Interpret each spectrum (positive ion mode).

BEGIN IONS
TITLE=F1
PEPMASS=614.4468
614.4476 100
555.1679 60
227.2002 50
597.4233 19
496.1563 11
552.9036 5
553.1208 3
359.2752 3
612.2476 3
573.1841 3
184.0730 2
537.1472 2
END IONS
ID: Not annotated. RT = 1.3 min

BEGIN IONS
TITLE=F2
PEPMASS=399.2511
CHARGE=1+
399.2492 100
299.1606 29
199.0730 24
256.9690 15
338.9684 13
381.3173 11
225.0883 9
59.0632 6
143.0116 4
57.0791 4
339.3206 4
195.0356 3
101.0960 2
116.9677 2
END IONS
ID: Best structure, with high confidence: Tri(butoxyethyl)phosphate, CCCCOCCOP(=O)(OCCOCCCC)OCCOCCCC (C18H39O7P, [M+H]+). Class: Organic phosphoric acids and derivatives. RT = 1.2 min.
Assigned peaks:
399.2492 C18H40O7P+ precursor
299.1606 C12H28O6P+ (*OP(=O)(OCCOCCCC)OCCOCCCC)
225.0883 C8H18O5P+
199.0730 C6H16O5P+
143.0116 C2H8O5P+
101.0960 C6H13O+ (*CCOCCCC)
Candidates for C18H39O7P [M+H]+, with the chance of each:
Tri(butoxyethyl)phosphate, CCCCOCCOP(=O)(OCCOCCCC)OCCOCCCC (90%)
other (10%)

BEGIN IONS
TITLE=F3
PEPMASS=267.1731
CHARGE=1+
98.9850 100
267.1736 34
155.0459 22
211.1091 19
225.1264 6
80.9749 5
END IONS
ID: Best structure, with high confidence: Tributyl phosphate, CCCCOP(=O)(OCCCC)OCCCC (C12H27O4P, [M+H]+). Class: Organic phosphoric acids and derivatives. RT = 1.2 min.
Assigned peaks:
267.1736 C12H28O4P+ precursor
225.1264 C9H22O4P+
211.1091 C8H20O4P+ (*OP(=O)(OCCCC)OCCCC)
155.0459 C4H12O4P+
98.9850 H4O4P+
80.9749 H2O3P+
Candidates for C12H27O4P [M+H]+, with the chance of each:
Tributyl phosphate, CCCCOP(=O)(OCCCC)OCCCC (91%)
other (9%)

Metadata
Source: Homo sapiens
Study design: Lipidomics of subcutaneous white adipose tissue biopsies from patients carrying different hormone-sensitive lipase (HSL) variants. The design compares wild type, heterozygous and knockout HSL carriers.
Method: QTOF positive mode
Material: white subcutaneous adipose tissue
Data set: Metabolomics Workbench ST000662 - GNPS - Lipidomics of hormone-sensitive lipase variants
